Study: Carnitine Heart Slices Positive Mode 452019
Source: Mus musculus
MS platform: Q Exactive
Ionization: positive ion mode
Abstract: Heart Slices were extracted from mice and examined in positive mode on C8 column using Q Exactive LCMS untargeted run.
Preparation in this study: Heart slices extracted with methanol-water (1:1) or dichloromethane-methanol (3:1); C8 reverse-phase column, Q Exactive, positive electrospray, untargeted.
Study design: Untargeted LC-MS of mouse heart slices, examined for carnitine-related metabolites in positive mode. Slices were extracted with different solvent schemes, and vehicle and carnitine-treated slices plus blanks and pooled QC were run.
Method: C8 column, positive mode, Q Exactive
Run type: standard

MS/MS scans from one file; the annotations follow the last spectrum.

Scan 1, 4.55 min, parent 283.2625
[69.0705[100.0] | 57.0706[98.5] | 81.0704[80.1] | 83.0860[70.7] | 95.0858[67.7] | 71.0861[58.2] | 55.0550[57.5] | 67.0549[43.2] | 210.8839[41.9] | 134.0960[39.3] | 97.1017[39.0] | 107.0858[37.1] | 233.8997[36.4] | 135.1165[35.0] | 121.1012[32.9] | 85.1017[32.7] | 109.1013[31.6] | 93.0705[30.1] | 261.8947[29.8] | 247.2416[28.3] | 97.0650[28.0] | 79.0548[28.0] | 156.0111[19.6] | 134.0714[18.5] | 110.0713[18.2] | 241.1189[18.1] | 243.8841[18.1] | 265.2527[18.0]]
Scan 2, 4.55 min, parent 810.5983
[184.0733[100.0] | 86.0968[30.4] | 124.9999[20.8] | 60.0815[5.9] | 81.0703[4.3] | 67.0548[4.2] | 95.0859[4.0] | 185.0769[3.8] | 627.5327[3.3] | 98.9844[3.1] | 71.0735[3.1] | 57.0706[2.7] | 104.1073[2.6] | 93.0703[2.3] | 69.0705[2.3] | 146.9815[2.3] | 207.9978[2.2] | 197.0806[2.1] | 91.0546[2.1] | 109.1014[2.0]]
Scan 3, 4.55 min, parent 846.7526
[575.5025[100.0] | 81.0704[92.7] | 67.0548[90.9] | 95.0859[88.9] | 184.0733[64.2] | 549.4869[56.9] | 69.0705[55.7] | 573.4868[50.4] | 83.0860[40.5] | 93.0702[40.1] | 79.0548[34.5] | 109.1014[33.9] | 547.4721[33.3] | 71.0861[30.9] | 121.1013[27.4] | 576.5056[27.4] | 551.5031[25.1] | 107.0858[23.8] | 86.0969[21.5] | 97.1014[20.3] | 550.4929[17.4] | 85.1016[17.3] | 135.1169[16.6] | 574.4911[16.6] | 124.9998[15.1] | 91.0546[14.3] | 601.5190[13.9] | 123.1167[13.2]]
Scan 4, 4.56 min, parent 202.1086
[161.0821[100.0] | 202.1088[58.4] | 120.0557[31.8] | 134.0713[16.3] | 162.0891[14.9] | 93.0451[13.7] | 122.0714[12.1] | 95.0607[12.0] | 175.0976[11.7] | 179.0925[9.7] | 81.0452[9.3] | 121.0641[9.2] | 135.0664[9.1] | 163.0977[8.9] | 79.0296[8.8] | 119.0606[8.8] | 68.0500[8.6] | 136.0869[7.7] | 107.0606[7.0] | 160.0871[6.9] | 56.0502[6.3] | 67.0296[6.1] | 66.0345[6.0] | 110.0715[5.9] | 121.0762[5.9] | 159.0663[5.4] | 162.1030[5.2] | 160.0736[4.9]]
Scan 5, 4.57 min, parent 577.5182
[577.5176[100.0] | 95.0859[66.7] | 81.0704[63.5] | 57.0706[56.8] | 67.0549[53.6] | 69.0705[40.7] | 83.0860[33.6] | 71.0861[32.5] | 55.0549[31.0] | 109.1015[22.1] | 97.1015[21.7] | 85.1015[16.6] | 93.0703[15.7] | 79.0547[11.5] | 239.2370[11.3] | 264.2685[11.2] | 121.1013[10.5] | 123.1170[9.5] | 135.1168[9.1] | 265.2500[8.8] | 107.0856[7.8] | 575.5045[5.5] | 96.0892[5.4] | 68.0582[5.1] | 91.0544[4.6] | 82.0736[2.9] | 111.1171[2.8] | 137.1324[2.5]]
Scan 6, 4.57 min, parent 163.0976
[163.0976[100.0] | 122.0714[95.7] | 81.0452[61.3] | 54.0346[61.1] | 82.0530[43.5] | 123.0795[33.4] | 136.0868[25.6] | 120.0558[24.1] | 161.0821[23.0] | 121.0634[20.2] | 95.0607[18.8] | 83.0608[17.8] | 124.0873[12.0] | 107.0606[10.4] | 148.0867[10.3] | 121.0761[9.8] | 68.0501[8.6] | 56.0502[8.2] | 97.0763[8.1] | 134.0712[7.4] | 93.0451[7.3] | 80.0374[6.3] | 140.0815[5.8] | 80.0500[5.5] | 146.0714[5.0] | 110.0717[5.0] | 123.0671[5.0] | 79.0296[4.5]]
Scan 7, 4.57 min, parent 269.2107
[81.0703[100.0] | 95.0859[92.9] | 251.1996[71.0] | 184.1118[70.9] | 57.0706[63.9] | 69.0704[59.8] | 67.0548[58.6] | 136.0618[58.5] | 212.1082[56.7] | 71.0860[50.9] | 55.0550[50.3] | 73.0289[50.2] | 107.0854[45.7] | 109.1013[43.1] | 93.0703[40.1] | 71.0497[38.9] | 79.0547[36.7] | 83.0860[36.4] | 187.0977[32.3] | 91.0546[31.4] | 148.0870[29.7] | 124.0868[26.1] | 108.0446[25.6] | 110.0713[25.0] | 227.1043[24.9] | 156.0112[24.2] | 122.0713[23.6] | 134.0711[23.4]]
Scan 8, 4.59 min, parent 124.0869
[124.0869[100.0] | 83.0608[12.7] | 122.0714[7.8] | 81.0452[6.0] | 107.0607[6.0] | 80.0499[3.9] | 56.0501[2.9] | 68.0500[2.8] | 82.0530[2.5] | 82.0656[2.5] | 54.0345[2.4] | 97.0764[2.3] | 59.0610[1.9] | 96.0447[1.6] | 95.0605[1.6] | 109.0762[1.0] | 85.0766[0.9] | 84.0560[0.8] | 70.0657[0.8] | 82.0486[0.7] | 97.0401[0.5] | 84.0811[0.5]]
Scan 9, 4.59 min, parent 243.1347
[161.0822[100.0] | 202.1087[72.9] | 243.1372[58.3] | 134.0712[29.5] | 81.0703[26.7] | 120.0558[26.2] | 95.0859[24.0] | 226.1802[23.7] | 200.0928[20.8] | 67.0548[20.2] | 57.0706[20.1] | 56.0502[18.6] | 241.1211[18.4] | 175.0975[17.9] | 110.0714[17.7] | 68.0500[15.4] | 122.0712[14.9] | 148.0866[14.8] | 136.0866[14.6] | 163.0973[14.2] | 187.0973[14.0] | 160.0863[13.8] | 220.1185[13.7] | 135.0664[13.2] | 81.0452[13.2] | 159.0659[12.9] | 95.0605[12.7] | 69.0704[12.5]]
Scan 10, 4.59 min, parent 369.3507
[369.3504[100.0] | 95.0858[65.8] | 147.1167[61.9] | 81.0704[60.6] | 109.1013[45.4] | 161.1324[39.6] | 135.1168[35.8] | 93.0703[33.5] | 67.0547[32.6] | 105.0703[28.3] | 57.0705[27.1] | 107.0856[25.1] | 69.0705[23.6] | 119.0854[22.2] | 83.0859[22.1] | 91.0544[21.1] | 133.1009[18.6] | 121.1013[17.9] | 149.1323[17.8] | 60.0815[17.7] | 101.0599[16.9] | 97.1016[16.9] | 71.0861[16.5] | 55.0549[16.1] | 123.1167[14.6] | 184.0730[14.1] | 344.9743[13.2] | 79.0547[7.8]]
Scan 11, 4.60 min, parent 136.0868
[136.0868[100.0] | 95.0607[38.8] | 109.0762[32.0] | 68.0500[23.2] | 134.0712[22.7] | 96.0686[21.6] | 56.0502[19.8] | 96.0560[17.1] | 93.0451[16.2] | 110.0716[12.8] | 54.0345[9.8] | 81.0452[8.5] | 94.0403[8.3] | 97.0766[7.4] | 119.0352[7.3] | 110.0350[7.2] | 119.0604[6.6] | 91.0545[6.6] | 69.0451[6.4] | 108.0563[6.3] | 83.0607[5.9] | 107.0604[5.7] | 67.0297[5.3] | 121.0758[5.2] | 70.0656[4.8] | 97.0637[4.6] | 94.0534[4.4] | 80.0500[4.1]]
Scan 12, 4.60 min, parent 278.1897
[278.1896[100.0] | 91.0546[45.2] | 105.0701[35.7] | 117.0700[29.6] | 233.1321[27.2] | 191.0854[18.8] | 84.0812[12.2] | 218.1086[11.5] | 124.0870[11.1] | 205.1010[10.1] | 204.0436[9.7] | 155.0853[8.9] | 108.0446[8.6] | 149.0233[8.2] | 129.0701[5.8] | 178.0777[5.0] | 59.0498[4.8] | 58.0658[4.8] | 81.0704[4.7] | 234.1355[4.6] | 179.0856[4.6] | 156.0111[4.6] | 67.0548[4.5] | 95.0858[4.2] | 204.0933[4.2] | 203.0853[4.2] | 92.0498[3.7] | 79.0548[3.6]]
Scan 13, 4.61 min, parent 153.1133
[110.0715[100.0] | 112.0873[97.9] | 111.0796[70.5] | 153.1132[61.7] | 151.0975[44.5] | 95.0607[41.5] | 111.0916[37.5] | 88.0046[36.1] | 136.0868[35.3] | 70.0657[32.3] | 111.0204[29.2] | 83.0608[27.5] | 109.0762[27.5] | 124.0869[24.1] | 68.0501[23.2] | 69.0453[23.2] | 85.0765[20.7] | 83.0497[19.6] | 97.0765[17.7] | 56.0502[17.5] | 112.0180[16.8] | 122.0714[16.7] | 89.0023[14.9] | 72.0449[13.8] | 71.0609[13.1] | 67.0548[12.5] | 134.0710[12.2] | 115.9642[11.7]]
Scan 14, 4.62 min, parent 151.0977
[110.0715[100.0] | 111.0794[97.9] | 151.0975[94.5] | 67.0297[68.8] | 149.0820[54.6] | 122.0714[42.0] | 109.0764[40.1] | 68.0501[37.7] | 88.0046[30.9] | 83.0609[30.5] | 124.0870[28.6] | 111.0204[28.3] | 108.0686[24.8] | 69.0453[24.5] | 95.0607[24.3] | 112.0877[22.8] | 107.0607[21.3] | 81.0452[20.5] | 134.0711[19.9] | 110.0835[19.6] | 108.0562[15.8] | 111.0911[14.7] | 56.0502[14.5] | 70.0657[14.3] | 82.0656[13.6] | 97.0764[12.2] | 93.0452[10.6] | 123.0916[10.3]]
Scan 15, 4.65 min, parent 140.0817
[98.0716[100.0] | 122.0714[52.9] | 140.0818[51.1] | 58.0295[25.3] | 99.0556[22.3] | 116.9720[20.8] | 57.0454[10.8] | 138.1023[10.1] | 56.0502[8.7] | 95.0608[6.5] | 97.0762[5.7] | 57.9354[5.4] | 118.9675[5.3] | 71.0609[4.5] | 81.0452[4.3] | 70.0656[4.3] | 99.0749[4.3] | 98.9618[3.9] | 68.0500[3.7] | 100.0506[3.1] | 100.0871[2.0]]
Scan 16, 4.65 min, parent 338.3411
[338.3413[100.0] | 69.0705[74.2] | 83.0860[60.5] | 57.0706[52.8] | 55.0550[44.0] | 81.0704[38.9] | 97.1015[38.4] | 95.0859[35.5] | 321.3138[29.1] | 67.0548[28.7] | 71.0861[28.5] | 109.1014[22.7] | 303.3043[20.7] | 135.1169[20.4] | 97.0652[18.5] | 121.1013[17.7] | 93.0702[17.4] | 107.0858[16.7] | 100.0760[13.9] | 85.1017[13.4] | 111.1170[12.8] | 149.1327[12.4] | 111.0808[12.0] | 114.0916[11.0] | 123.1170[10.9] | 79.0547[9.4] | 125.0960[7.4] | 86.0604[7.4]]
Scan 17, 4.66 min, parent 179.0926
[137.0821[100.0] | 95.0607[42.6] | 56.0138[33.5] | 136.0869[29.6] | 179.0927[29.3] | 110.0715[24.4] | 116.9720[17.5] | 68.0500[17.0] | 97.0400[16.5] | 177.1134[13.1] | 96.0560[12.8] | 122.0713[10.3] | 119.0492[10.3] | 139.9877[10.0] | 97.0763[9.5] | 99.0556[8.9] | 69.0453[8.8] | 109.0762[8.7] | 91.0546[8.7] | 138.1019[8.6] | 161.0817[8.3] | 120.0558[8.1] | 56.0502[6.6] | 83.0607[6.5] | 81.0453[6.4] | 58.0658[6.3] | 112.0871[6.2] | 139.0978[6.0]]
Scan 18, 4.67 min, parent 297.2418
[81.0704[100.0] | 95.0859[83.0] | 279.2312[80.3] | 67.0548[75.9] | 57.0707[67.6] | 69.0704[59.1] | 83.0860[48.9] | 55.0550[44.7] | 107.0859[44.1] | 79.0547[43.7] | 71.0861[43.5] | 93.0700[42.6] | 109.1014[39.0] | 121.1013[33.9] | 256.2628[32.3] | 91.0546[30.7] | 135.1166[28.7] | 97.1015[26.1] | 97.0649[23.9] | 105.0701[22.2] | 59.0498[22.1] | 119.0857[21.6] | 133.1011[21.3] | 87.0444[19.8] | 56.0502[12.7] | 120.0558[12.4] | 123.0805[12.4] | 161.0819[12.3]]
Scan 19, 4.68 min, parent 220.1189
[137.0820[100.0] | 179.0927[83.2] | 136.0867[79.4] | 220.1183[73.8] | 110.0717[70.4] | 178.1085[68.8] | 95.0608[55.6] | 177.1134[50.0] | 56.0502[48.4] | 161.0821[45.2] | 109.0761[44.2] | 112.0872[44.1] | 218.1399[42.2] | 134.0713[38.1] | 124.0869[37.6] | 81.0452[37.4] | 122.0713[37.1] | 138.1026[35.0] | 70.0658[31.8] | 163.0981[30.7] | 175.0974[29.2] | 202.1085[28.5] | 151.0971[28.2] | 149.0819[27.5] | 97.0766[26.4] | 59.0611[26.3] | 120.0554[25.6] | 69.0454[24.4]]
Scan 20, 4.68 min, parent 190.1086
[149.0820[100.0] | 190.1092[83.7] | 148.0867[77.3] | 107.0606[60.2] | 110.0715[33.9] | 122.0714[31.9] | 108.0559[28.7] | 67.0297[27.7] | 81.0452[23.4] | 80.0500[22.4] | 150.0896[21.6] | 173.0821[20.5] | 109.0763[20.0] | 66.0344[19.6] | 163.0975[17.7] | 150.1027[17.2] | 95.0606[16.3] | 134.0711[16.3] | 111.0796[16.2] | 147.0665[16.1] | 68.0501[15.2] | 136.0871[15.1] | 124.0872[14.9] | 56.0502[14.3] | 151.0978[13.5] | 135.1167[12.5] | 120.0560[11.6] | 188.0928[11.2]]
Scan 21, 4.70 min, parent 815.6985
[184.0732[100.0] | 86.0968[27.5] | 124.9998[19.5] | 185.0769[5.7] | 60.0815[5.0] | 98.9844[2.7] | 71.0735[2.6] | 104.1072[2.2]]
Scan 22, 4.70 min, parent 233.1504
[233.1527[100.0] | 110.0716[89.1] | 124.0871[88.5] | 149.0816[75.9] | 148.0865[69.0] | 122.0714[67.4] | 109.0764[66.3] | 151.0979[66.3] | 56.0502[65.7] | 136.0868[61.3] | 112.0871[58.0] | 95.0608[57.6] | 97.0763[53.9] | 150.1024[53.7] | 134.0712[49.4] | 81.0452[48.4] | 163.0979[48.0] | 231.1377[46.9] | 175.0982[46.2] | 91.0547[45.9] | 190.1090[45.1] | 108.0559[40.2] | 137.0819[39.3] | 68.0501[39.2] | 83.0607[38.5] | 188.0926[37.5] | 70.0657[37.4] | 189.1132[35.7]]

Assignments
1 (283.2625): Level 3: C18H34O2 | [M+H]+ | FA 18:1 or isomer.
2 (810.5983): Likely formula C46H84NO8P ([M+H]+, ion C46H85NO8P+). Class: Glycerophospholipids.
3 (846.7526): Level 4: C53H100NO6+.
4 (202.1086): The ion is C10H12N5+.
5 (577.5182): The ion is C37H69O4+. Class: Glycerolipids.
6 (163.0976): The ion is C8H11N4+.
7 (269.2107): The ion is C16H29O3+.
8 (124.0869): The ion is C6H10N3+.
9 (243.1347): The ion is C12H15N6+. Another ion of the same compound would help confirm this.
10 (369.3507): The ion is C27H45+. Class: Steroids and steroid derivatives.
11 (136.0868): The ion is C7H10N3+.
12 (278.1897): The ion is C20H24N+. Class: Dibenzocycloheptenes.
13 (153.1133): The ion is C7H13N4+.
14 (151.0977): The ion is C7H11N4+.
15 (140.0817): Likely formula C6H9N3O ([M+H]+, ion C6H10N3O+).
16 (338.3411): C22H43NO, seen as [M+H]+: FA 22:1 amide.
17 (179.0926): The ion is C8H11N4O+.
18 (297.2418): The ion is C18H33O3+.
19 (220.1189): Unassigned.
20 (190.1086): The ion is C9H12N5+.
21 (815.6985): SM 42:1;O2, C47H95N2O6P, [M+H]+; sphingomyelin by its class-specific fragments.
22 (233.1504): The ion is C11H17N6+. Another ion of the same compound would help confirm this.
